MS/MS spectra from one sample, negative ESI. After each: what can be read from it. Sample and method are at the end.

{"spectrum_id": "F1", "precursor_mz": 747.5211, "charge": "1-", "mz_values": [78.959, 152.996, 171.007, 255.233, 281.249, 282.253, 391.226, 747.522], "intensity_values": [156, 141, 33, 390, 999, 32, 30, 550], "ann": ["O3P-", "C3H6O5P-", "", "C16H31O2-", "C18H33O2-", "", "", "C40H76O10P- (precursor)"]}
ID: Head-group and chain ions give phosphatidylglycerol (or its isomer BMP): PG 16:0_18:1, C40H77O10P, [M-H]-. Chain lengths come from the fragments; sn-positions and double-bond positions are open. tR 625 s. Energy setting: 40.

{"spectrum_id": "F2", "precursor_mz": 303.2333, "charge": "1-", "mz_values": [59.014, 205.196, 208.977, 259.243, 285.223, 303.234], "intensity_values": [62, 19, 7, 95, 11, 999], "ann": ["C2H3O2-", "C15H25- loss of C5H6O2", "", "C19H31- loss of CO2", "C20H29O- loss of H2O", "C20H31O2- (precursor)"]}
ID: Composition C20H31O2-; not identified further. Likely class: Fatty Acyls. May be an in-source fragment. Confidence 1.00. tR 627 s. Energy setting: 40.

{"spectrum_id": "F3", "precursor_mz": 327.2336, "charge": "1-", "mz_values": [59.014, 107.087, 134.123, 135.118, 161.134, 177.166, 191.181, 229.197, 249.186, 281.286, 283.244, 303.799, 305.284, 327.234], "intensity_values": [211, 21, 22, 31, 24, 30, 22, 131, 23, 24, 672, 80, 23, 999], "ann": ["C2H3O2-", "", "", "C10H15- loss of C12H16O2", "", "C13H21- loss of C9H10O2", "", "C17H25- loss of C5H6O2", "", "", "C21H31- loss of CO2", "", "", "C22H31O2- (precursor)"]}
ID: Lipid FA 22:6 (C22H32O2, [M-H]-); chains and positions are not fixed. Confidence 0.93. tR 627 s. Energy setting: 40.

{"spectrum_id": "F4", "precursor_mz": 762.5125, "charge": "1-", "mz_values": [59.014, 78.959, 140.012, 196.039, 229.197, 255.233, 283.244, 327.234, 452.279, 762.514], "intensity_values": [43, 222, 93, 51, 42, 764, 315, 999, 148, 264], "ann": ["C2H3O2-", "O3P-", "C2H7NO4P-", "C5H11NO5P-", "C17H25-", "C16H31O2-", "C21H31-", "", "", "C43H73NO8P- (precursor)"]}
ID: phosphatidylethanolamine; PE 16:0_22:6; C43H74NO8P; [M-H]-. tR 627 s. Energy setting: 40.

{"spectrum_id": "F5", "precursor_mz": 850.5661, "charge": "1-", "mz_values": [59.014, 78.959, 168.044, 224.070, 229.196, 255.233, 283.244, 327.234, 480.310, 790.545], "intensity_values": [45, 262, 92, 64, 31, 999, 252, 933, 137, 754], "ann": ["C2H3O2-", "O3P-", "C4H11NO4P-", "C7H15NO5P-", "", "C16H31O2-", "C21H31-", "", "", "C45H77NO8P- loss of C2H4O2"]}
ID: PC 16:0_22:6, C46H80NO8P, [M+HCOO]-; phosphatidylcholine by its class-specific fragments. Double-bond positions are not determined. tR 628 s. Energy setting: 40.

{"spectrum_id": "F6", "precursor_mz": 747.5209, "charge": "1-", "mz_values": [78.959, 152.996, 171.007, 255.233, 281.249, 747.522], "intensity_values": [156, 146, 31, 384, 999, 425], "ann": ["O3P-", "C3H6O5P-", "", "C16H31O2-", "C18H33O2-", "C40H76O10P- (precursor)"]}
ID: [M-H]- of PG 16:0_18:1, C40H77O10P (rule-based lipid annotation). Double-bond positions are not determined. tR 629 s. Energy setting: 40.

{"spectrum_id": "F7", "precursor_mz": 303.2334, "charge": "1-", "mz_values": [59.014, 83.050, 110.974, 147.896, 177.093, 187.066, 205.197, 259.243, 285.224, 303.234], "intensity_values": [59, 6, 6, 5, 5, 5, 24, 96, 10, 999], "ann": ["C2H3O2-", "C5H7O-", "", "", "C11H13O2- loss of C9H18", "", "C15H25- loss of C5H6O2", "C19H31- loss of CO2", "C20H29O- loss of H2O", "C20H31O2- (precursor)"]}
ID: Lipid FA 20:4 (C20H32O2, [M-H]-), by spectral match. (fatty acid). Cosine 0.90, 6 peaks. tR 631 s. Energy setting: 40.

{"spectrum_id": "F8", "precursor_mz": 327.2335, "charge": "1-", "mz_values": [59.014, 177.165, 229.197, 281.286, 283.244, 327.234], "intensity_values": [999, 34, 150, 42, 617, 888], "ann": ["C2H3O2-", "", "C17H25- loss of C5H6O2", "", "C21H31- loss of CO2", "C22H31O2- (precursor)"]}
ID: Composition C22H31O2-; not identified further. Likely class: Fatty Acyls. Confidence 1.00. Possibly an in-source product of F5. tR 631 s. Energy setting: 40.

{"spectrum_id": "F9", "precursor_mz": 568.3635, "charge": "1-", "mz_values": [78.959, 224.070, 283.265, 508.342], "intensity_values": [151, 75, 999, 603], "ann": ["O3P-", "C7H15NO5P-", "C18H35O2-", "C25H51NO7P- loss of C2H4O2"]}
ID: [M+HCOO]- of LPC 18:0, C26H54NO7P (rule-based lipid annotation). tR 633 s. Energy setting: 40.

{"spectrum_id": "F10", "precursor_mz": 850.5662, "charge": "1-", "mz_values": [59.014, 78.959, 168.044, 224.070, 229.197, 255.234, 283.244, 327.234, 480.310, 790.545], "intensity_values": [37, 247, 76, 45, 33, 854, 252, 999, 144, 827], "ann": ["", "O3P-", "C4H11NO4P-", "C7H15NO5P-", "", "C16H31O2-", "C21H31-", "", "", "C45H77NO8P- loss of C2H4O2"]}
ID: PC 16:0_22:6, C46H80NO8P, [M+HCOO]-; phosphatidylcholine by its class-specific fragments. Double-bond positions are not determined. tR 633 s. Energy setting: 40.

{"spectrum_id": "F11", "precursor_mz": 747.5212, "charge": "1-", "mz_values": [78.959, 152.996, 171.007, 255.233, 281.249, 391.227, 747.522], "intensity_values": [174, 151, 35, 420, 999, 32, 567], "ann": ["O3P-", "C3H6O5P-", "", "C16H31O2-", "C18H33O2-", "", "C40H76O10P- (precursor)"]}
ID: Lipid: PG 16:0_18:1 (C40H77O10P, [M-H]-). tR 633 s. Energy setting: 40.

{"spectrum_id": "F12", "precursor_mz": 464.3153, "charge": "1-", "mz_values": [78.959, 140.012, 152.996, 196.038, 267.270, 464.315], "intensity_values": [999, 240, 40, 212, 234, 770], "ann": ["O3P-", "C2H7NO4P-", "", "C5H11NO5P-", "C18H35O- loss of C5H12NO5P", "C23H47NO6P- (precursor)"]}
ID: Composition C23H47NO6P-; not identified further. Likely class: Glycerophospholipids. Confidence 1.00. tR 635 s. Energy setting: 40.

{"spectrum_id": "F13", "precursor_mz": 762.5133, "charge": "1-", "mz_values": [59.014, 78.959, 122.002, 140.012, 196.038, 229.196, 255.233, 283.244, 327.234, 452.279, 762.514], "intensity_values": [73, 348, 31, 139, 78, 43, 995, 332, 999, 152, 303], "ann": ["C2H3O2-", "O3P-", "", "C2H7NO4P-", "C5H11NO5P-", "C17H25-", "C16H31O2-", "C21H31-", "", "", "C43H73NO8P- (precursor)"]}
ID: Fragments are those of a phosphatidylethanolamine. Mass fits PE 16:0_22:6, C43H74NO8P, as [M-H]-. tR 635 s. Energy setting: 40.

{"spectrum_id": "F14", "precursor_mz": 303.2335, "charge": "1-", "mz_values": [59.014, 105.870, 177.092, 197.769, 205.197, 207.085, 208.979, 214.096, 238.179, 259.244, 303.234], "intensity_values": [64, 6, 7, 6, 25, 7, 10, 6, 6, 98, 999], "ann": ["C2H3O2-", "", "C11H13O2- loss of C9H18", "", "C15H25- loss of C5H6O2", "", "", "", "", "C19H31- loss of CO2", "C20H31O2- (precursor)"]}
ID: Composition C20H31O2-; not identified further. Likely class: Fatty Acyls. May be an in-source fragment. Confidence 1.00. tR 636 s. Energy setting: 40.

{"spectrum_id": "F15", "precursor_mz": 327.2336, "charge": "1-", "mz_values": [59.014, 92.889, 149.133, 154.985, 177.165, 201.204, 208.978, 229.197, 249.186, 253.196, 283.244, 284.247, 303.803, 327.234], "intensity_values": [180, 22, 29, 21, 26, 23, 31, 107, 25, 23, 592, 25, 53, 999], "ann": ["C2H3O2-", "", "C11H17- loss of C11H14O2", "", "C13H21- loss of C9H10O2", "", "", "C17H25- loss of C5H6O2", "C16H25O2- loss of C6H6", "", "C21H31- loss of CO2", "", "", "C22H31O2- (precursor)"]}
ID: Lipid FA 22:6 (C22H32O2, [M-H]-); chains and positions are not fixed. Confidence 0.92. tR 636 s. Energy setting: 40.

{"spectrum_id": "F16", "precursor_mz": 850.5668, "charge": "1-", "mz_values": [59.014, 78.959, 168.044, 224.070, 229.196, 255.233, 283.244, 327.234, 480.310, 790.545], "intensity_values": [48, 243, 72, 49, 34, 848, 236, 999, 133, 834], "ann": ["C2H3O2-", "O3P-", "C4H11NO4P-", "C7H15NO5P-", "", "C16H31O2-", "C21H31-", "", "", "C45H77NO8P- loss of C2H4O2"]}
ID: PC 16:0_22:6, C46H80NO8P, [M+HCOO]-; phosphatidylcholine by its class-specific fragments. tR 637 s. Energy setting: 40.

{"spectrum_id": "F17", "precursor_mz": 834.5331, "charge": "1-", "mz_values": [78.959, 96.970, 152.996, 283.265, 327.234, 419.258, 437.268, 463.227, 747.501, 834.540], "intensity_values": [718, 59, 553, 999, 53, 383, 121, 53, 337, 75], "ann": ["O3P-", "H2O4P-", "C3H6O5P-", "C18H35O2-", "", "", "", "C25H36O6P-", "", "C46H77NO10P- (precursor)"]}
ID: [M-H]- of PS 18:0_22:6, C46H78NO10P (rule-based lipid annotation). tR 637 s. Energy setting: 40.

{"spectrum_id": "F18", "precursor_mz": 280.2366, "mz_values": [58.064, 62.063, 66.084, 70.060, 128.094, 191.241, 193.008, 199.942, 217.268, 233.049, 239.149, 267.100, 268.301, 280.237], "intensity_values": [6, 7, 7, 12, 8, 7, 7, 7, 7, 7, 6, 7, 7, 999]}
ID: No annotation. tR 638 s. Energy setting: 40.

{"spectrum_id": "F19", "precursor_mz": 303.2334, "charge": "1-", "mz_values": [59.014, 83.050, 100.069, 115.961, 205.197, 208.803, 226.807, 231.213, 242.137, 257.165, 259.244, 289.332, 303.234], "intensity_values": [54, 8, 6, 6, 15, 7, 6, 13, 6, 7, 98, 6, 999], "ann": ["C2H3O2-", "C5H7O-", "", "", "C15H25- loss of C5H6O2", "", "", "C17H27- loss of C3H4O2", "", "", "C19H31- loss of CO2", "", "C20H31O2- (precursor)"]}
ID: Composition C20H31O2-; not identified further. Likely class: Fatty Acyls. May be an in-source fragment. Confidence 1.00. tR 639 s. Energy setting: 40.

{"spectrum_id": "F20", "precursor_mz": 762.5127, "charge": "1-", "mz_values": [59.014, 78.959, 140.012, 196.039, 229.196, 255.233, 283.243, 327.234, 452.279, 762.514], "intensity_values": [59, 285, 135, 70, 48, 957, 291, 999, 126, 294], "ann": ["C2H3O2-", "O3P-", "C2H7NO4P-", "C5H11NO5P-", "C17H25-", "C16H31O2-", "C21H31-", "", "", "C43H73NO8P- (precursor)"]}
ID: [M-H]- of PE 16:0_22:6, C43H74NO8P (rule-based lipid annotation). tR 639 s. Energy setting: 40.

{"spectrum_id": "F21", "precursor_mz": 885.5553, "charge": "1-", "mz_values": [78.959, 96.970, 152.996, 223.002, 241.012, 259.244, 283.265, 303.234, 419.256, 581.311, 885.556], "intensity_values": [811, 162, 211, 76, 343, 26, 585, 197, 75, 63, 999], "ann": ["O3P-", "H2O4P-", "C3H6O5P-", "C6H8O7P-", "C6H10O8P-", "", "C18H35O2-", "C20H31O2-", "C21H40O6P-", "C27H50O11P-", "C47H82O13P- (precursor)"]}
ID: Lipid: PI 18:0_20:4 (C47H83O13P, [M-H]-). tR 640 s. Energy setting: 40.

{"spectrum_id": "F22", "precursor_mz": 327.2336, "charge": "1-", "mz_values": [59.014, 149.134, 177.165, 202.767, 208.982, 229.197, 230.040, 283.243, 303.799, 327.234], "intensity_values": [246, 30, 28, 31, 37, 85, 28, 567, 70, 999], "ann": ["C2H3O2-", "C11H17- loss of C11H14O2", "C13H21- loss of C9H10O2", "", "", "C17H25- loss of C5H6O2", "", "C21H31- loss of CO2", "", "C22H31O2- (precursor)"]}
ID: Composition C22H31O2-; not identified further. Likely class: Fatty Acyls. Confidence 1.00. Co-elutes with F16, which gives this ion as a fragment: possibly formed in the source. tR 640 s. Energy setting: 40.

{"spectrum_id": "F23", "precursor_mz": 464.3153, "charge": "1-", "mz_values": [78.959, 122.002, 140.012, 152.996, 196.038, 267.270, 464.316], "intensity_values": [999, 37, 280, 34, 262, 263, 844], "ann": ["O3P-", "", "C2H7NO4P-", "", "C5H11NO5P-", "C18H35O- loss of C5H12NO5P", "C23H47NO6P- (precursor)"]}
ID: Composition C23H47NO6P-; not identified further. Likely class: Glycerophospholipids. Confidence 1.00. tR 643 s. Energy setting: 40.

{"spectrum_id": "F24", "precursor_mz": 303.2334, "charge": "1-", "mz_values": [56.893, 59.014, 205.196, 259.244, 285.223, 303.234], "intensity_values": [8, 74, 18, 93, 10, 999], "ann": ["", "C2H3O2-", "C15H25- loss of C5H6O2", "C19H31- loss of CO2", "C20H29O- loss of H2O", "C20H31O2- (precursor)"]}
ID: Composition C20H31O2-; not identified further. Likely class: Fatty Acyls. May be an in-source fragment. Confidence 1.00. tR 643 s. Energy setting: 40.

{"spectrum_id": "F25", "precursor_mz": 885.5551, "charge": "1-", "mz_values": [78.959, 96.970, 152.996, 223.002, 241.012, 259.023, 283.265, 303.234, 419.258, 581.312, 885.556], "intensity_values": [819, 189, 208, 81, 363, 30, 591, 209, 68, 58, 999], "ann": ["O3P-", "H2O4P-", "C3H6O5P-", "C6H8O7P-", "C6H10O8P-", "", "C18H35O2-", "C20H31O2-", "", "C27H50O11P-", "C47H82O13P- (precursor)"]}
ID: Lipid: PI 18:0_20:4 (C47H83O13P, [M-H]-). Double-bond positions are not determined. tR 643 s. Energy setting: 40.

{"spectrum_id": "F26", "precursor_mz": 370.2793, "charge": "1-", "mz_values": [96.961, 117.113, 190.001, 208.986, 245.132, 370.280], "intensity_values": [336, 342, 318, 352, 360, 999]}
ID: Unknown. tR 644 s. Energy setting: 40.

{"spectrum_id": "F27", "precursor_mz": 112.9859, "charge": "1-", "mz_values": [51.971, 53.927, 56.013, 60.987, 68.996, 96.976, 112.986], "intensity_values": [42, 39, 39, 39, 999, 45, 50], "ann": ["", "", "", "", "CF3- loss of CO2", "", "C2F3O2- (precursor)"]}
ID: C2F3O2-; most likely C2HF3O2 as [M-H]-. No structure assigned. Likely class: Carboxylic acids and derivatives. Confidence 0.99. tR 644 s. Energy setting: 40.
Possible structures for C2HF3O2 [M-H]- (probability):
  0.50 Trifluoroacetic acid, O=C(O)C(F)(F)F
  0.07 2,2-difluoro-2-hydroxyacetyl fluoride, O=C(F)C(O)(F)F
  0.04 3,3,4-trifluorodioxetane, FC1OOC1(F)F
  0.39 other

{"spectrum_id": "F28", "precursor_mz": 762.5129, "charge": "1-", "mz_values": [59.014, 78.959, 140.012, 196.038, 229.197, 255.233, 283.244, 303.800, 327.234, 452.279, 762.515], "intensity_values": [39, 160, 85, 38, 34, 728, 275, 45, 999, 162, 306], "ann": ["", "O3P-", "C2H7NO4P-", "", "", "C16H31O2-", "C21H31-", "", "", "", "C43H73NO8P- (precursor)"]}
ID: PE 16:0_22:6, C43H74NO8P, [M-H]-; phosphatidylethanolamine by its class-specific fragments. tR 644 s. Energy setting: 40.

{"spectrum_id": "F29", "precursor_mz": 850.5665, "charge": "1-", "mz_values": [59.014, 78.959, 168.044, 224.070, 229.197, 255.233, 283.244, 327.234, 480.310, 790.545], "intensity_values": [47, 275, 71, 42, 31, 836, 246, 999, 150, 766], "ann": ["C2H3O2-", "O3P-", "C4H11NO4P-", "C7H15NO5P-", "", "C16H31O2-", "C21H31-", "", "", "C45H77NO8P- loss of C2H4O2"]}
ID: Head-group and chain ions give phosphatidylcholine: PC 16:0_22:6, C46H80NO8P, [M+HCOO]-. tR 645 s. Energy setting: 40.

{"spectrum_id": "F30", "precursor_mz": 327.2336, "charge": "1-", "mz_values": [59.014, 73.107, 77.887, 81.038, 96.102, 149.134, 163.150, 177.165, 191.181, 229.197, 264.840, 283.244, 303.805, 327.234], "intensity_values": [300, 29, 29, 35, 29, 41, 32, 29, 30, 122, 31, 661, 49, 999], "ann": ["C2H3O2-", "", "", "", "", "C11H17- loss of C11H14O2", "C12H19- loss of C10H12O2", "C13H21- loss of C9H10O2", "C14H23- loss of C8H8O2", "C17H25- loss of C5H6O2", "", "C21H31- loss of CO2", "", "C22H31O2- (precursor)"]}
ID: Lipid FA 22:6 (C22H32O2, [M-H]-); chains and positions are not fixed. Confidence 0.93. tR 646 s. Energy setting: 40.

{"spectrum_id": "F31", "precursor_mz": 769.5073, "charge": "1-", "mz_values": [78.959, 152.996, 279.233, 769.508], "intensity_values": [136, 115, 999, 289], "ann": ["O3P-", "C3H6O5P-", "C18H31O2-", "C42H74O10P- (precursor)"]}
ID: Level 3: PG 18:2_18:2 | C42H75O10P | [M-H]-. tR 647 s. Energy setting: 40.

{"spectrum_id": "F32", "precursor_mz": 834.5328, "charge": "1-", "mz_values": [78.959, 96.970, 152.996, 281.250, 283.265, 303.801, 327.233, 419.258, 437.268, 463.226, 747.501, 834.537], "intensity_values": [753, 79, 568, 32, 999, 51, 76, 519, 183, 87, 483, 115], "ann": ["O3P-", "H2O4P-", "C3H6O5P-", "", "C18H35O2-", "", "", "", "", "C25H36O6P-", "", "C46H77NO10P- (precursor)"]}
ID: phosphatidylserine; PS 18:0_22:6; C46H78NO10P; [M-H]-. Chain lengths come from the fragments; sn-positions and double-bond positions are open. tR 647 s. Energy setting: 40.

{"spectrum_id": "F33", "precursor_mz": 885.5550, "charge": "1-", "mz_values": [78.959, 96.970, 152.996, 223.002, 241.012, 259.023, 259.243, 283.265, 303.234, 419.258, 581.312, 885.556], "intensity_values": [781, 182, 213, 78, 386, 29, 27, 597, 216, 71, 53, 999], "ann": ["O3P-", "H2O4P-", "C3H6O5P-", "C6H8O7P-", "C6H10O8P-", "", "", "C18H35O2-", "C20H31O2-", "", "C27H50O11P-", "C47H82O13P- (precursor)"]}
ID: Level 3: PI 18:0_20:4 | C47H83O13P | [M-H]-. tR 648 s. Energy setting: 40.

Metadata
Source: Homo sapiens
Acquired on: Thermo Q Exactive HF-X Orbitrap
Sample: method: reversed phase C18, negative mode; treatment: beta-glucan plus physiologic carbon sources; material: monocytes (cultured cells); chromatography: Reversed phase; ACQUITY UPLC BEH C18 (100 x 2.1mm,1.7um); sample source: Cultured cells
Project: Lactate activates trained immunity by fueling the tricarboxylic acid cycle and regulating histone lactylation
